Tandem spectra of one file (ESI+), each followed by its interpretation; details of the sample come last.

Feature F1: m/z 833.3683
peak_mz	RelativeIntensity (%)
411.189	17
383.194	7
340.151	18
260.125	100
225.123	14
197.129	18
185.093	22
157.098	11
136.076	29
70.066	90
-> Ion formula C37H53N8O14+; adduct and structure open. Likely class: Polypeptides. Elutes at 311 s.
Peak assignments: 70.066 C4H8N+; 136.076 C8H10NO+; 157.098 C7H13N2O2+; 185.093 C8H13N2O3+; 197.129 C10H17N2O2+; 225.123 C11H17N2O3+; 260.125 C10H18N3O5+; 340.151 C15H22N3O6+

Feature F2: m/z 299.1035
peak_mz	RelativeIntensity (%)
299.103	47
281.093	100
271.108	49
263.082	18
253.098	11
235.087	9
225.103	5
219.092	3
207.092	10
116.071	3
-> Likely formula C16H14N2O4 ([M+H]+, ion C16H15N2O4+). Elutes at 318 s.
Candidates for C16H14N2O4 [M+H]+, with the chance of each: O=C(O)CCCc1nc(C(=O)O)cc2c1[nH]c1ccccc12 (in silico), p=0.17; none of these, p=0.83
Peak assignments: 207.092 C14H11N2+ loss of C2H4O4; 225.103 C14H13N2O+ loss of C2H2O3; 235.087 C15H11N2O+ loss of CH2O2 + H2O; 253.098 C15H13N2O2+ loss of CH2O2; 263.082 C16H11N2O2+ loss of 2 H2O; 271.108 C15H15N2O3+ loss of CO; 281.093 C16H13N2O3+ loss of H2O; 299.103 precursor

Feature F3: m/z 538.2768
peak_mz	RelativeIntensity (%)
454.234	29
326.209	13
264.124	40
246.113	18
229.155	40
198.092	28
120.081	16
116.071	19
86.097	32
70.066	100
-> Likely formula C26H39N3O9 ([M+H]+, ion C26H40N3O9+). Likely class: Carboxylic acids and derivatives. Elutes at 294 s.
Candidates for C26H39N3O9 [M+H]+, with the chance of each: CCC(C)C(NC(=O)C1CCCN1C(=O)C(Cc1ccccc1)NCC(=O)C(O)C(O)C(O)CO)C(=O)O (in silico), p=0.09; CC(C)CC(NC(=O)C1CCCN1C(=O)C(Cc1ccccc1)NCC(=O)C(O)C(O)C(O)CO)C(=O)O (in silico), p=0.07; none of these, p=0.84
Peak assignments: 70.066 C4H8N+; 86.097 C5H12N+; 116.071 C5H10NO2+; 120.081 C8H10N+; 198.092 C13H12NO+; 229.155 C11H21N2O3+; 246.113 C14H16NO3+; 264.124 C14H18NO4+; 326.209 C16H28N3O4+; 454.234 C25H32N3O5+ loss of CH8O4

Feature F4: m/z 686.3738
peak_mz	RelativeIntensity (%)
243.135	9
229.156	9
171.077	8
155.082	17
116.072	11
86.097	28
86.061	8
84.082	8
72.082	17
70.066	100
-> Ion formula C30H52N7O11+; adduct and structure open. Another ion of the same compound would help confirm this. Elutes at 288 s.
Peak assignments: 70.066 C4H8N+; 72.082 C4H10N+; 84.082 C5H10N+; 86.061 C4H8NO+; 86.097 C5H12N+; 116.072 C5H10NO2+; 155.082 C7H11N2O2+; 171.077 C7H11N2O3+; 229.156 C11H21N2O3+; 243.135 C11H19N2O4+

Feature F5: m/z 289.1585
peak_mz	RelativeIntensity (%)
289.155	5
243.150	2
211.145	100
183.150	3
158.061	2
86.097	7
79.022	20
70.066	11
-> Ion C13H25N2O3S+; neutral C13H24N2O3S, RDBE 3; structure open. Elutes at 273 s.
Peak assignments: 70.066 C4H8N+; 79.022 C2H7OS+; 86.097 C5H12N+; 211.145 C11H19N2O2+ loss of C2H6OS

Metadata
Species: Bacteroides thetaiotaomicron
Mass spectrometer: Q Exactive
Time: 24 h
Strain: VPI-5482
Method: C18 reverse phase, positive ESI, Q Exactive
Treatment: no chemical mixture (control)
Extract: methanol-water 1:1
Dataset: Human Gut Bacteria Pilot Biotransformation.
